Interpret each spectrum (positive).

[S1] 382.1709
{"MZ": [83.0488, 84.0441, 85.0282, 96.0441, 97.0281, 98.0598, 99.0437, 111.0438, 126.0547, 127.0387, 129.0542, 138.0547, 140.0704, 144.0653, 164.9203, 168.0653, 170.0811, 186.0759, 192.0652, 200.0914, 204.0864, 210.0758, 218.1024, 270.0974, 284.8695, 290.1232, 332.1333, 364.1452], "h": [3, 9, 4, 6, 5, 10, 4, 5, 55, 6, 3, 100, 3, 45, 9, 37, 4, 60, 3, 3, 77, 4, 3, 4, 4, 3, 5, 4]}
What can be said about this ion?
C15H28NO10+; most likely C15H27NO10 as [M+H]+. No structure assigned. RT 45 s.
Assigned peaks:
- 332.1333: C14H22NO8+ (CH6O2 lost)
- 270.0974: C12H16NO6+
- 204.0864: C8H14NO5+
- 186.0759: C8H12NO4+
- 170.0811: C8H12NO3+
- 168.0653: C8H10NO3+
- 144.0653: C6H10NO3+
- 138.0547: C7H8NO2+
- 127.0387: C6H7O3+
- 126.0547: C6H8NO2+
- 111.0438: C6H7O2+
- 98.0598: C5H8NO+
- 97.0281: C5H5O2+
- 96.0441: C5H6NO+
- 85.0282: C4H5O2+
- 84.0441: C4H6NO+

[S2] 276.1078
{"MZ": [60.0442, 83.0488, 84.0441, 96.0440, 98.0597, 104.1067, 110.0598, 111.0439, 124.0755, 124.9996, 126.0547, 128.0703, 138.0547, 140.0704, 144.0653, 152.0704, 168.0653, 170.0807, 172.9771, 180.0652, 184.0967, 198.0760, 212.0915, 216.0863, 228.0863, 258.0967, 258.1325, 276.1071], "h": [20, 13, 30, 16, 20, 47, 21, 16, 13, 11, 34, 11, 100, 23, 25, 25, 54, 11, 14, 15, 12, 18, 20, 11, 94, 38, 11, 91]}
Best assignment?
Composition C11H18NO7+; not identified further. RT 46 s.
Assigned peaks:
- 276.1071: C11H18NO7+ precursor
- 258.0967: C11H16NO6+ (H2O lost)
- 228.0863: C10H14NO5+ (CH4O2 lost)
- 216.0863: C9H14NO5+ (C2H4O2 lost)
- 212.0915: C10H14NO4+ (CH2O2 + H2O lost)
- 198.0760: C9H12NO4+ (C2H6O3 lost)
- 184.0967: C9H14NO3+ (C2H4O4 lost)
- 180.0652: C9H10NO3+ (C2H8O4 lost)
- 170.0807: C8H12NO3+
- 168.0653: C8H10NO3+
- 152.0704: C8H10NO2+
- 144.0653: C6H10NO3+
- 140.0704: C7H10NO2+
- 138.0547: C7H8NO2+
- 128.0703: C6H10NO2+
- 126.0547: C6H8NO2+
- 124.0755: C7H10NO+
- 111.0439: C6H7O2+
- 110.0598: C6H8NO+
- 104.1067: C5H14NO+
- 98.0597: C5H8NO+
- 96.0440: C5H6NO+
- 84.0441: C4H6NO+
- 83.0488: C5H7O+
- 60.0442: C2H6NO+

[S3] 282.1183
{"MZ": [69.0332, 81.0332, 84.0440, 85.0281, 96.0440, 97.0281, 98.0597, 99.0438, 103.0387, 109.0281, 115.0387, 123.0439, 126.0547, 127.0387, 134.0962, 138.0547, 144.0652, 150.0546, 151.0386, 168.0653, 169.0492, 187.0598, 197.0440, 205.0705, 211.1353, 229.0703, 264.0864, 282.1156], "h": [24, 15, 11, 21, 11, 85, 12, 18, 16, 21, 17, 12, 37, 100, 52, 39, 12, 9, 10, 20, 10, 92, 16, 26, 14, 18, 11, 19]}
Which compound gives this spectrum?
Composition C10H20NO8+; not identified further. RT 48 s.
Assigned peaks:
- 282.1156: C10H20NO8+ precursor
- 229.0703: C10H13O6+ (2 H2O + NH3 lost)
- 205.0705: C8H13O6+ (C2H7NO2 lost)
- 197.0440: C9H9O5+ (CH11NO3 lost)
- 187.0598: C8H11O5+ (C2H9NO3 lost)
- 169.0492: C8H9O4+
- 168.0653: C8H10NO3+
- 151.0386: C8H7O3+
- 150.0546: C8H8NO2+
- 127.0387: C6H7O3+
- 123.0439: C7H7O2+
- 115.0387: C5H7O3+
- 109.0281: C6H5O2+
- 103.0387: C4H7O3+
- 99.0438: C5H7O2+
- 97.0281: C5H5O2+
- 85.0281: C4H5O2+
- 81.0332: C5H5O+
- 69.0332: C4H5O+

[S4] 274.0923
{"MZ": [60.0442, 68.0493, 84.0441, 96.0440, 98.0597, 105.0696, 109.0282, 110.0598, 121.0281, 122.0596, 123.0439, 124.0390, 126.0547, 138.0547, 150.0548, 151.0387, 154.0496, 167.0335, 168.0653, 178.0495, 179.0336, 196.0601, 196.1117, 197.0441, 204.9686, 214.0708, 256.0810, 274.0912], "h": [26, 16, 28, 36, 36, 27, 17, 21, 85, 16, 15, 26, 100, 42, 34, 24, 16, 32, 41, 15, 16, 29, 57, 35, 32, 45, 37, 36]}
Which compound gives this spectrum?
Composition C11H16NO7+; not identified further. RT 48 s.
Assigned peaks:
- 274.0912: C11H16NO7+ precursor
- 256.0810: C11H14NO6+ (H2O lost)
- 214.0708: C9H12NO5+ (C2H4O2 lost)
- 197.0441: C9H9O5+ (C2H7NO2 lost)
- 196.0601: C9H10NO4+ (C2H6O3 lost)
- 179.0336: C9H7O4+ (C2H9NO3 lost)
- 178.0495: C9H8NO3+ (C2H8O4 lost)
- 168.0653: C8H10NO3+
- 167.0335: C8H7O4+
- 154.0496: C7H8NO3+
- 151.0387: C8H7O3+
- 150.0548: C8H8NO2+
- 138.0547: C7H8NO2+
- 126.0547: C6H8NO2+
- 124.0390: C6H6NO2+
- 123.0439: C7H7O2+
- 122.0596: C7H8NO+
- 121.0281: C7H5O2+
- 110.0598: C6H8NO+
- 109.0282: C6H5O2+
- 105.0696: C8H9+
- 98.0597: C5H8NO+
- 96.0440: C5H6NO+
- 84.0441: C4H6NO+
- 68.0493: C4H6N+
- 60.0442: C2H6NO+

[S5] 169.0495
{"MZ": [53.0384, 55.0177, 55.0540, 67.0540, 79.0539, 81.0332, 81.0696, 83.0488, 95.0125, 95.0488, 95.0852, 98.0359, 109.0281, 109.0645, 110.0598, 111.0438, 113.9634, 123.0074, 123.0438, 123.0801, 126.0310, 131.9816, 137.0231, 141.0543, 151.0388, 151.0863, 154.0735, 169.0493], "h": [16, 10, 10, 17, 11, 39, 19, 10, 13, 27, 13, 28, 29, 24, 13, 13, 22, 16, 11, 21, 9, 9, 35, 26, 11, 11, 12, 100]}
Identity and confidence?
Composition C8H9O4+; not identified further. RT 50 s.
Assigned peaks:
- 169.0493: C8H9O4+ precursor
- 151.0388: C8H7O3+ (H2O lost)
- 141.0543: C7H9O3+ (CO lost)
- 137.0231: C7H5O3+ (CH4O lost)
- 126.0310: C6H6O3+•
- 123.0438: C7H7O2+ (CH2O2 lost)
- 111.0438: C6H7O2+ (C2H2O2 lost)
- 109.0281: C6H5O2+ (C2H4O2 lost)
- 95.0488: C6H7O+ (C2H2O3 lost)
- 95.0125: C5H3O2+ (C3H6O2 lost)
- 83.0488: C5H7O+ (C3H2O3 lost)
- 81.0696: C6H9+ (C2O4 lost)
- 81.0332: C5H5O+ (C3H4O3 lost)
- 79.0539: C6H7+ (C2H2O4 lost)
- 67.0540: C5H7+
- 55.0540: C4H7+
- 55.0177: C3H3O+
- 53.0384: C4H5+

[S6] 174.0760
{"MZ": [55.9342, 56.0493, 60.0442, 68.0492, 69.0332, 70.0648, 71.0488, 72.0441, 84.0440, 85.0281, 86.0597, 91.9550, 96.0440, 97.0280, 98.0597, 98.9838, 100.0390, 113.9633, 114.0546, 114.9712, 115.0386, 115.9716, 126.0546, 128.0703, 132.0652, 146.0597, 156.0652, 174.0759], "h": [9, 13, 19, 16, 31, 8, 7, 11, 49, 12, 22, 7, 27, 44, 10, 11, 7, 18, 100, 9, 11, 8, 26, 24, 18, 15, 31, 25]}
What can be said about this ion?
Composition C7H12NO4+; not identified further. RT 50 s.
Assigned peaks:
- 174.0759: C7H12NO4+ precursor
- 156.0652: C7H10NO3+ (H2O lost)
- 132.0652: C5H10NO3+ (C2H2O lost)
- 128.0703: C6H10NO2+ (CH2O2 lost)
- 126.0546: C6H8NO2+ (CH4O2 lost)
- 115.0386: C5H7O3+ (C2H5NO lost)
- 114.0546: C5H8NO2+ (C2H4O2 lost)
- 100.0390: C4H6NO2+ (C3H6O2 lost)
- 98.0597: C5H8NO+ (C2H4O3 lost)
- 97.0280: C5H5O2+ (C2H7NO2 lost)
- 96.0440: C5H6NO+ (C2H6O3 lost)
- 86.0597: C4H8NO+ (C3H4O3 lost)
- 85.0281: C4H5O2+ (C3H7NO2 lost)
- 84.0440: C4H6NO+ (C3H6O3 lost)
- 72.0441: C3H6NO+
- 71.0488: C4H7O+
- 70.0648: C4H8N+
- 69.0332: C4H5O+
- 68.0492: C4H6N+
- 60.0442: C2H6NO+
- 56.0493: C3H6N+

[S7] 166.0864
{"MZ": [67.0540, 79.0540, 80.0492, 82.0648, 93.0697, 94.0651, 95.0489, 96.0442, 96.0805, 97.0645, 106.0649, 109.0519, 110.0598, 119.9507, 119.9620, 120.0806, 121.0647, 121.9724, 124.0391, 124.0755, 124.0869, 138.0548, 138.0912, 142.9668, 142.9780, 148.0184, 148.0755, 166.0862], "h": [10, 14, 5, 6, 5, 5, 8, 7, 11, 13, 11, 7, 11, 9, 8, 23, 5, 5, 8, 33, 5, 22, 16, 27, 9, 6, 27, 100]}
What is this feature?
Composition C9H12NO2+; not identified further. RT 57 s.
Assigned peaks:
- 166.0862: C9H12NO2+ precursor
- 148.0755: C9H10NO+ (H2O lost)
- 138.0912: C8H12NO+ (CO lost)
- 138.0548: C7H8NO2+ (C2H4 lost)
- 124.0755: C7H10NO+ (C2H2O lost)
- 124.0391: C6H6NO2+ (C3H6 lost)
- 121.0647: C8H9O+ (CH3NO lost)
- 120.0806: C8H10N+ (CH2O2 lost)
- 110.0598: C6H8NO+ (C3H4O lost)
- 109.0519: C6H7NO+•
- 106.0649: C7H8N+ (C2H4O2 lost)
- 97.0645: C6H9O+ (C3H3NO lost)
- 96.0805: C6H10N+ (C3H2O2 lost)
- 96.0442: C5H6NO+ (C4H6O lost)
- 95.0489: C6H7O+ (C3H5NO lost)
- 94.0651: C6H8N+ (C3H4O2 lost)
- 93.0697: C7H9+ (C2H3NO2 lost)
- 82.0648: C5H8N+ (C4H4O2 lost)
- 80.0492: C5H6N+ (C4H6O2 lost)
- 79.0540: C6H7+ (C3H5NO2 lost)
- 67.0540: C5H7+ (C4H5NO2 lost)
Possible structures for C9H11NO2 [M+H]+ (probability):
- O=C1CCC2=C(CCCC2=O)N1 (0.19)
- other (0.81)

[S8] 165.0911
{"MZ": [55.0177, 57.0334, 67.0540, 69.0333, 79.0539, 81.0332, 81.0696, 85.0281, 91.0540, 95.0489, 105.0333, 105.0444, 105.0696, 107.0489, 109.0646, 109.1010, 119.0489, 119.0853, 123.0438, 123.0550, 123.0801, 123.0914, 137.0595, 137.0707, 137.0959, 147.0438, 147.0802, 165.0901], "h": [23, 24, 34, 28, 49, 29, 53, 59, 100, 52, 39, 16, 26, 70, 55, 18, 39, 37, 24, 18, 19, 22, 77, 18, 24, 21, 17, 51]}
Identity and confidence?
Precursor ion composition C10H13O2+; no structure assigned. RT 58 s.
Assigned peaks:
- 165.0901: C10H13O2+ precursor
- 147.0802: C10H11O+ (H2O lost)
- 137.0959: C9H13O+ (CO lost)
- 137.0595: C8H9O2+ (C2H4 lost)
- 123.0801: C8H11O+ (C2H2O lost)
- 123.0438: C7H7O2+ (C3H6 lost)
- 119.0853: C9H11+ (CH2O2 lost)
- 119.0489: C8H7O+ (C2H6O lost)
- 109.1010: C8H13+ (C2O2 lost)
- 109.0646: C7H9O+ (C3H4O lost)
- 107.0489: C7H7O+ (C3H6O lost)
- 105.0696: C8H9+ (C2H4O2 lost)
- 105.0333: C7H5O+ (C3H8O lost)
- 95.0489: C6H7O+ (C4H6O lost)
- 91.0540: C7H7+ (C3H6O2 lost)
- 85.0281: C4H5O2+ (C6H8 lost)
- 81.0696: C6H9+ (C4H4O2 lost)
- 81.0332: C5H5O+ (C5H8O lost)
- 79.0539: C6H7+ (C4H6O2 lost)
- 69.0333: C4H5O+ (C6H8O lost)
- 67.0540: C5H7+ (C5H6O2 lost)
- 57.0334: C3H5O+
- 55.0177: C3H3O+

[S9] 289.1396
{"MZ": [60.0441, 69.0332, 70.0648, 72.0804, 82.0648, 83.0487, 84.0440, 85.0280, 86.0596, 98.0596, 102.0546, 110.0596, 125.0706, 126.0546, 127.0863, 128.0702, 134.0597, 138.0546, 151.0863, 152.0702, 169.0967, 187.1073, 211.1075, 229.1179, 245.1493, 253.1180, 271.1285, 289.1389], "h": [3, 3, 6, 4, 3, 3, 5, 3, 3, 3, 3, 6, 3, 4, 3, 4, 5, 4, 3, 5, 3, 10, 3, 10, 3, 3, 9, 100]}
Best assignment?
Composition C12H21N2O6+; not identified further. RT 59 s.
Assigned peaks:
- 289.1389: C12H21N2O6+ precursor
- 271.1285: C12H19N2O5+ (H2O lost)
- 253.1180: C12H17N2O4+ (2 H2O lost)
- 245.1493: C11H21N2O4+ (CO2 lost)
- 229.1179: C10H17N2O4+ (C2H4O2 lost)
- 211.1075: C10H15N2O3+ (C2H6O3 lost)
- 187.1073: C8H15N2O3+
- 169.0967: C8H13N2O2+
- 152.0702: C8H10NO2+
- 151.0863: C8H11N2O+
- 138.0546: C7H8NO2+
- 134.0597: C8H8NO+
- 128.0702: C6H10NO2+
- 127.0863: C6H11N2O+
- 126.0546: C6H8NO2+
- 125.0706: C6H9N2O+
- 110.0596: C6H8NO+
- 102.0546: C4H8NO2+
- 98.0596: C5H8NO+
- 86.0596: C4H8NO+
- 85.0280: C4H5O2+
- 84.0440: C4H6NO+
- 83.0487: C5H7O+
- 82.0648: C5H8N+
- 72.0804: C4H10N+
- 70.0648: C4H8N+
- 69.0332: C4H5O+
- 60.0441: C2H6NO+

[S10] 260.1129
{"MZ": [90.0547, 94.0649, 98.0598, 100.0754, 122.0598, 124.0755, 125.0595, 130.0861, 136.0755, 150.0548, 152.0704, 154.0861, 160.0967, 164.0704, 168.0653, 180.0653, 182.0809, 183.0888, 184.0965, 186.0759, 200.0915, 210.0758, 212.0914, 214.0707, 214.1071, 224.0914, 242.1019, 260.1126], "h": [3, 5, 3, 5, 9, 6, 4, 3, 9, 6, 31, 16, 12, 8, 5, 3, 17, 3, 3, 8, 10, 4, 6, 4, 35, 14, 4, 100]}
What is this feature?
C11H18NO6+; most likely C11H17NO6 as [M+H]+. No structure assigned. RT 68 s.
Assigned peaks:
- 260.1126: C11H18NO6+ precursor
- 242.1019: C11H16NO5+ (H2O lost)
- 224.0914: C11H14NO4+ (2 H2O lost)
- 214.1071: C10H16NO4+ (CH2O2 lost)
- 214.0707: C9H12NO5+ (C2H6O lost)
- 212.0914: C10H14NO4+ (CH4O2 lost)
- 210.0758: C10H12NO4+ (CH6O2 lost)
- 200.0915: C9H14NO4+ (C2H4O2 lost)
- 186.0759: C8H12NO4+ (C3H6O2 lost)
- 184.0965: C9H14NO3+ (C2H4O3 lost)
- 182.0809: C9H12NO3+ (C2H6O3 lost)
- 180.0653: C9H10NO3+ (C2H8O3 lost)
- 168.0653: C8H10NO3+ (C3H8O3 lost)
- 164.0704: C9H10NO2+ (C2H8O4 lost)
- 160.0967: C7H14NO3+
- 154.0861: C8H12NO2+
- 152.0704: C8H10NO2+
- 150.0548: C8H8NO2+
- 136.0755: C8H10NO+
- 130.0861: C6H12NO2+
- 125.0595: C7H9O2+
- 124.0755: C7H10NO+
- 122.0598: C7H8NO+
- 100.0754: C5H10NO+
- 98.0598: C5H8NO+
- 94.0649: C6H8N+
- 90.0547: C3H8NO2+

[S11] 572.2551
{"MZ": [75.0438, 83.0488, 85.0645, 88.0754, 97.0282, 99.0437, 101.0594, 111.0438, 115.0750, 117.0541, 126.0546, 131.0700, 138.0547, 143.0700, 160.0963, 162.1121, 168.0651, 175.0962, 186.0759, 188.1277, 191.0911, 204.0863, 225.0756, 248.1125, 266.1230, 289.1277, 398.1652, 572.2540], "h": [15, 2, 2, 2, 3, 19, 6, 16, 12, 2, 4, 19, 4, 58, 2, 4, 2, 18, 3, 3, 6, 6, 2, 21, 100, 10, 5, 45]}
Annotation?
Tentative composition C23H42NO15+. RT 68 s.
Assigned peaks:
- 572.2540: C23H42NO15+ precursor
- 398.1652: C15H28NO11+
- 289.1277: C13H21O7+
- 266.1230: C10H20NO7+
- 248.1125: C10H18NO6+
- 204.0863: C8H14NO5+
- 191.0911: C8H15O5+
- 175.0962: C8H15O4+
- 143.0700: C7H11O3+
- 131.0700: C6H11O3+
- 115.0750: C6H11O2+
- 111.0438: C6H7O2+
- 101.0594: C5H9O2+
- 99.0437: C5H7O2+
- 75.0438: C3H7O2+

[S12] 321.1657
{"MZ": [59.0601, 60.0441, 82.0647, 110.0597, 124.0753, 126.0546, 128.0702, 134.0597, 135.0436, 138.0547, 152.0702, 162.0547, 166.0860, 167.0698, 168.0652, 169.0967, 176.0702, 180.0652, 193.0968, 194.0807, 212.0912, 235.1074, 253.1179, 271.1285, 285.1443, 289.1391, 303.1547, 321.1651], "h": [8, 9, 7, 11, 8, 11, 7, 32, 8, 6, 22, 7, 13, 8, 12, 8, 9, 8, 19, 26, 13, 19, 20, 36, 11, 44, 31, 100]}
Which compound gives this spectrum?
C13H25N2O7+; most likely C13H24N2O7 as [M+H]+. No structure assigned. RT 69 s.
Assigned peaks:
- 321.1651: C13H25N2O7+ precursor
- 303.1547: C13H23N2O6+ (H2O lost)
- 289.1391: C12H21N2O6+ (CH4O lost)
- 285.1443: C13H21N2O5+ (2 H2O lost)
- 271.1285: C12H19N2O5+ (CH6O2 lost)
- 253.1179: C12H17N2O4+ (CH8O3 lost)
- 235.1074: C12H15N2O3+ (CH10O4 lost)
- 212.0912: C10H14NO4+
- 194.0807: C10H12NO3+
- 193.0968: C10H13N2O2+
- 176.0702: C10H10NO2+
- 169.0967: C8H13N2O2+
- 168.0652: C8H10NO3+
- 167.0698: C9H11O3+
- 166.0860: C9H12NO2+
- 162.0547: C9H8NO2+
- 152.0702: C8H10NO2+
- 138.0547: C7H8NO2+
- 135.0436: C8H7O2+
- 134.0597: C8H8NO+
- 128.0702: C6H10NO2+
- 126.0546: C6H8NO2+
- 124.0753: C7H10NO+
- 110.0597: C6H8NO+
- 82.0647: C5H8N+
- 60.0441: C2H6NO+
- 59.0601: C2H7N2+

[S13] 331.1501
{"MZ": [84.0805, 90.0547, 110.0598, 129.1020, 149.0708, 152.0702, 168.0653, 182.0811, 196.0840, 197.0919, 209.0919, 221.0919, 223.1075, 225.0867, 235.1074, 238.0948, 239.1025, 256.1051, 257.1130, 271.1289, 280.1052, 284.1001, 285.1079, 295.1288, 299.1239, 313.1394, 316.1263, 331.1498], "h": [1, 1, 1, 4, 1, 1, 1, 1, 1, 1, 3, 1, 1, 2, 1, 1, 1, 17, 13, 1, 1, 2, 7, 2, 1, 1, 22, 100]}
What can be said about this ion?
C14H23N2O7+; most likely C14H22N2O7 as [M+H]+. No structure assigned. RT 71 s.
Assigned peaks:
- 331.1498: C14H23N2O7+ precursor
- 316.1263: C13H20N2O7+•
- 313.1394: C14H21N2O6+ (H2O lost)
- 295.1288: C14H19N2O5+ (2 H2O lost)
- 285.1079: C12H17N2O6+ (C2H6O lost)
- 284.1001: C12H16N2O6+•
- 271.1289: C12H19N2O5+ (C2H4O2 lost)
- 257.1130: C11H17N2O5+ (C3H6O2 lost)
- 256.1051: C11H16N2O5+•
- 239.1025: C11H15N2O4+ (C3H8O3 lost)
- 235.1074: C12H15N2O3+ (C2H8O4 lost)
- 225.0867: C10H13N2O4+
- 221.0919: C11H13N2O3+
- 209.0919: C10H13N2O3+
- 197.0919: C9H13N2O3+
- 168.0653: C8H10NO3+
- 129.1020: C6H13N2O+
- 84.0805: C5H10N+

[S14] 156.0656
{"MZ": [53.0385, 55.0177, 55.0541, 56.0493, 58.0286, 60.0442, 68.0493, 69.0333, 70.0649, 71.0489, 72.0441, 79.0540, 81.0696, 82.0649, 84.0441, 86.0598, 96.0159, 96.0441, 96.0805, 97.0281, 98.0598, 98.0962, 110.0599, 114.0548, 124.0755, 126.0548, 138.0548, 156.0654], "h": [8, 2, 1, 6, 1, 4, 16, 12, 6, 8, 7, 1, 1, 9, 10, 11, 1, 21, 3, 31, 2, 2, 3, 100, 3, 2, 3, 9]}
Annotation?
Composition C7H10NO3+; not identified further. RT 71 s.
Assigned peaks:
- 156.0654: C7H10NO3+ precursor
- 114.0548: C5H8NO2+ (C2H2O lost)
- 97.0281: C5H5O2+ (C2H5NO lost)
- 96.0441: C5H6NO+ (C2H4O2 lost)
- 86.0598: C4H8NO+ (C3H2O2 lost)
- 84.0441: C4H6NO+ (C3H4O2 lost)
- 82.0649: C5H8N+ (C2H2O3 lost)
- 72.0441: C3H6NO+ (C4H4O2 lost)
- 71.0489: C4H7O+ (C3H3NO2 lost)
- 70.0649: C4H8N+ (C3H2O3 lost)
- 69.0333: C4H5O+ (C3H5NO2 lost)
- 68.0493: C4H6N+ (C3H4O3 lost)
- 60.0442: C2H6NO+ (C5H4O2 lost)
- 56.0493: C3H6N+
- 53.0385: C4H5+

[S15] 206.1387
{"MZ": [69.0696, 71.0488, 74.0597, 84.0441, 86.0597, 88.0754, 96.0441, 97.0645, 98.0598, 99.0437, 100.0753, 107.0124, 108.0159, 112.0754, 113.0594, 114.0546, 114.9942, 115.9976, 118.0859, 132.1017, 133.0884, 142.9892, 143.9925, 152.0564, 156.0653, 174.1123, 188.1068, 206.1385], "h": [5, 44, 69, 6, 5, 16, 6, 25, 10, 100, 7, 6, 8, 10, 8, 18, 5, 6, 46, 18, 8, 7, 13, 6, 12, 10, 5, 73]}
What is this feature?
Composition C9H20NO4+; not identified further. RT 72 s.
Assigned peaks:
- 206.1385: C9H20NO4+ precursor
- 174.1123: C8H16NO3+ (CH4O lost)
- 132.1017: C6H14NO2+ (C3H6O2 lost)
- 118.0859: C5H12NO2+ (C4H8O2 lost)
- 113.0594: C6H9O2+ (C3H11NO2 lost)
- 112.0754: C6H10NO+ (C3H10O3 lost)
- 100.0753: C5H10NO+
- 99.0437: C5H7O2+
- 98.0598: C5H8NO+
- 97.0645: C6H9O+
- 96.0441: C5H6NO+
- 88.0754: C4H10NO+
- 86.0597: C4H8NO+
- 84.0441: C4H6NO+
- 74.0597: C3H8NO+
- 71.0488: C4H7O+
- 69.0696: C5H9+

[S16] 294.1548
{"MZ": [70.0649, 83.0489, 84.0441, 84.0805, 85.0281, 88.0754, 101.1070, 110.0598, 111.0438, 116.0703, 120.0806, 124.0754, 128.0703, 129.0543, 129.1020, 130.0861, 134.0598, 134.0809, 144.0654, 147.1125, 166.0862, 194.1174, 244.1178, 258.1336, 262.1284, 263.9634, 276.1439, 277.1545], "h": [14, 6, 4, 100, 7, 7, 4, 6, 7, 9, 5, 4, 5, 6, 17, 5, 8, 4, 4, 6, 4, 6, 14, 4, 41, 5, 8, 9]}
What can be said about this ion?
C12H24NO7+; most likely C12H23NO7 as [M+H]+. No structure assigned. RT 73 s.
Assigned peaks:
- 276.1439: C12H22NO6+ (H2O lost)
- 262.1284: C11H20NO6+ (CH4O lost)
- 244.1178: C11H18NO5+ (CH6O2 lost)
- 194.1174: C11H16NO2+
- 166.0862: C9H12NO2+
- 144.0654: C6H10NO3+
- 134.0809: C5H12NO3+
- 134.0598: C8H8NO+
- 130.0861: C6H12NO2+
- 129.0543: C6H9O3+
- 128.0703: C6H10NO2+
- 124.0754: C7H10NO+
- 120.0806: C8H10N+
- 116.0703: C5H10NO2+
- 111.0438: C6H7O2+
- 110.0598: C6H8NO+
- 88.0754: C4H10NO+
- 85.0281: C4H5O2+
- 84.0805: C5H10N+
- 84.0441: C4H6NO+
- 83.0489: C5H7O+
- 70.0649: C4H8N+

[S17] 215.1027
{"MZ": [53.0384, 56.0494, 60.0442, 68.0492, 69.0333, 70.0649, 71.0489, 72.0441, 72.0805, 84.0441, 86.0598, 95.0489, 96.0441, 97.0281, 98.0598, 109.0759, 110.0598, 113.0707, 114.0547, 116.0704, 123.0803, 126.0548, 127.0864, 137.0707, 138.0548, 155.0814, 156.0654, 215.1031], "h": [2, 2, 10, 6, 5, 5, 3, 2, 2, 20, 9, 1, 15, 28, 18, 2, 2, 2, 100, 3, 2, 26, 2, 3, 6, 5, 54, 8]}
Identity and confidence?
Composition C9H15N2O4+; not identified further. RT 73 s.
Assigned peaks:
- 215.1031: C9H15N2O4+ precursor
- 156.0654: C7H10NO3+ (C2H5NO lost)
- 155.0814: C7H11N2O2+ (C2H4O2 lost)
- 138.0548: C7H8NO2+ (C2H7NO2 lost)
- 126.0548: C6H8NO2+ (C3H7NO2 lost)
- 114.0547: C5H8NO2+
- 98.0598: C5H8NO+
- 97.0281: C5H5O2+
- 96.0441: C5H6NO+
- 86.0598: C4H8NO+
- 84.0441: C4H6NO+
- 70.0649: C4H8N+
- 69.0333: C4H5O+
- 68.0492: C4H6N+
- 60.0442: C2H6NO+

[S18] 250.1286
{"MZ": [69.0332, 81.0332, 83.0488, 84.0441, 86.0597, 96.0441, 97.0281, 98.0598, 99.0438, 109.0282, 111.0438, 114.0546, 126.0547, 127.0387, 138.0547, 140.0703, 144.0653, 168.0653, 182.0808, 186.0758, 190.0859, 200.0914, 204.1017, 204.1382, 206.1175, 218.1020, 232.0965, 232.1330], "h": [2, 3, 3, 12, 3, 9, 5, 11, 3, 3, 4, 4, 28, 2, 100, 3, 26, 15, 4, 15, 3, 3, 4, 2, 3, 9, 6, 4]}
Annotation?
C10H20NO6+; most likely C10H19NO6 as [M+H]+. No structure assigned. RT 77 s.
Assigned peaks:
- 218.1020: C9H16NO5+ (CH4O lost)
- 186.0758: C8H12NO4+ (C2H8O2 lost)
- 168.0653: C8H10NO3+ (C2H10O3 lost)
- 144.0653: C6H10NO3+
- 138.0547: C7H8NO2+
- 126.0547: C6H8NO2+
- 114.0546: C5H8NO2+
- 98.0598: C5H8NO+
- 97.0281: C5H5O2+
- 96.0441: C5H6NO+
- 84.0441: C4H6NO+

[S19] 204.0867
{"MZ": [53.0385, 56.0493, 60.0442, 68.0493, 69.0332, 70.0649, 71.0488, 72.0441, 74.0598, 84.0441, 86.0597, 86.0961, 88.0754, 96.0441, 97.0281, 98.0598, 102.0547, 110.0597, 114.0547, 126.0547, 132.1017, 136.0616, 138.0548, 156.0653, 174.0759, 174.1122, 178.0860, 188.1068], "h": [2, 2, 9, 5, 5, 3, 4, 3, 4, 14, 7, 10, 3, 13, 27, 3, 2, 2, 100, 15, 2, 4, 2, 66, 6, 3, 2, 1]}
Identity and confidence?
Composition C8H14NO5+; not identified further. RT 79 s.
Assigned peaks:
- 174.0759: C7H12NO4+ (CH2O lost)
- 156.0653: C7H10NO3+ (CH4O2 lost)
- 126.0547: C6H8NO2+ (C2H6O3 lost)
- 114.0547: C5H8NO2+ (C3H6O3 lost)
- 97.0281: C5H5O2+
- 96.0441: C5H6NO+
- 86.0961: C5H12N+
- 86.0597: C4H8NO+
- 84.0441: C4H6NO+
- 71.0488: C4H7O+
- 69.0332: C4H5O+
- 68.0493: C4H6N+
- 60.0442: C2H6NO+

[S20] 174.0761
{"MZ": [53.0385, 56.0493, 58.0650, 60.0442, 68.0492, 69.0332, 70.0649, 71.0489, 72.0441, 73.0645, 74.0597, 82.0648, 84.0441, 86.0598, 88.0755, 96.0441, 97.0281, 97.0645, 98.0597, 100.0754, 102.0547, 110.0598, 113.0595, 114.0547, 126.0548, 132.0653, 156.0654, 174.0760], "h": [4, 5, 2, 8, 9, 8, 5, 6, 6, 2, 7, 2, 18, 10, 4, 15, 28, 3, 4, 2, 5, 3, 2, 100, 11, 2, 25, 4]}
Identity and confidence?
Composition C7H12NO4+; not identified further. RT 79 s.
Assigned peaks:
- 174.0760: C7H12NO4+ precursor
- 156.0654: C7H10NO3+ (H2O lost)
- 126.0548: C6H8NO2+ (CH4O2 lost)
- 114.0547: C5H8NO2+ (C2H4O2 lost)
- 102.0547: C4H8NO2+ (C3H4O2 lost)
- 97.0281: C5H5O2+ (C2H7NO2 lost)
- 96.0441: C5H6NO+ (C2H6O3 lost)
- 88.0755: C4H10NO+ (C3H2O3 lost)
- 86.0598: C4H8NO+ (C3H4O3 lost)
- 84.0441: C4H6NO+ (C3H6O3 lost)
- 74.0597: C3H8NO+
- 72.0441: C3H6NO+
- 71.0489: C4H7O+
- 70.0649: C4H8N+
- 69.0332: C4H5O+
- 68.0492: C4H6N+
- 60.0442: C2H6NO+
- 56.0493: C3H6N+
- 53.0385: C4H5+

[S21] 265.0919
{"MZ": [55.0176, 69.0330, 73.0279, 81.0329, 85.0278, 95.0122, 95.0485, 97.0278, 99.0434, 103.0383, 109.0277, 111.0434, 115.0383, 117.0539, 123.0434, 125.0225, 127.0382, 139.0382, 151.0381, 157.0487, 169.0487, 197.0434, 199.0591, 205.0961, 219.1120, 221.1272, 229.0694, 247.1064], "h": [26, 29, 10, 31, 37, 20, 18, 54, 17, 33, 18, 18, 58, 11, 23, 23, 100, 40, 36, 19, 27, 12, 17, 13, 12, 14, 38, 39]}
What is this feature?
Composition C10H17O8+; not identified further. RT 81 s.
Assigned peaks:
- 229.0694: C10H13O6+ (2 H2O lost)
- 199.0591: C9H11O5+ (CH6O3 lost)
- 197.0434: C9H9O5+ (CH8O3 lost)
- 169.0487: C8H9O4+ (C2H8O4 lost)
- 157.0487: C7H9O4+
- 151.0381: C8H7O3+
- 139.0382: C7H7O3+
- 127.0382: C6H7O3+
- 125.0225: C6H5O3+
- 123.0434: C7H7O2+
- 117.0539: C5H9O3+
- 115.0383: C5H7O3+
- 111.0434: C6H7O2+
- 109.0277: C6H5O2+
- 103.0383: C4H7O3+
- 99.0434: C5H7O2+
- 97.0278: C5H5O2+
- 95.0485: C6H7O+
- 95.0122: C5H3O2+
- 85.0278: C4H5O2+
- 81.0329: C5H5O+
- 73.0279: C3H5O2+
- 69.0330: C4H5O+
- 55.0176: C3H3O+

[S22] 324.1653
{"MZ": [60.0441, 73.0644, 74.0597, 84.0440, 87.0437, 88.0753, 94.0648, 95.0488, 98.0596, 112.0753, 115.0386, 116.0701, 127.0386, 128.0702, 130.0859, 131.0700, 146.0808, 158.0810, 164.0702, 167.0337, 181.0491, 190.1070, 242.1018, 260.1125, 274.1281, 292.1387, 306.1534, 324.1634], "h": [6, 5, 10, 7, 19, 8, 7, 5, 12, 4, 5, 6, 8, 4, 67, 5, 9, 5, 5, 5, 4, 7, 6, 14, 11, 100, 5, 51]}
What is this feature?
Composition C13H26NO8+; not identified further. RT 81 s.
Assigned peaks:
- 324.1634: C13H26NO8+ precursor
- 306.1534: C13H24NO7+ (H2O lost)
- 292.1387: C12H22NO7+ (CH4O lost)
- 274.1281: C12H20NO6+ (CH6O2 lost)
- 260.1125: C11H18NO6+ (C2H8O2 lost)
- 242.1018: C11H16NO5+ (C2H10O3 lost)
- 190.1070: C8H16NO4+
- 167.0337: C8H7O4+
- 164.0702: C9H10NO2+
- 158.0810: C7H12NO3+
- 146.0808: C6H12NO3+
- 131.0700: C6H11O3+
- 130.0859: C6H12NO2+
- 128.0702: C6H10NO2+
- 127.0386: C6H7O3+
- 116.0701: C5H10NO2+
- 115.0386: C5H7O3+
- 112.0753: C6H10NO+
- 98.0596: C5H8NO+
- 95.0488: C6H7O+
- 94.0648: C6H8N+
- 88.0753: C4H10NO+
- 87.0437: C4H7O2+
- 84.0440: C4H6NO+
- 74.0597: C3H8NO+
- 73.0644: C4H9O+
- 60.0441: C2H6NO+

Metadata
MS platform: Orbitrap Fusion Lumos
Study design: Interlaboratory comparison of LC-MS analysis of marine dissolved organic matter and algal (Synechococcus) extracts. Samples are algal extract (A), marine DOM matrix (M) and mixtures of the two at different ratios, run in replicates alongside blanks and a QC mix.
Method: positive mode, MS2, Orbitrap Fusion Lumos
Material: algal extract mixed with marine dissolved organic matter
Study: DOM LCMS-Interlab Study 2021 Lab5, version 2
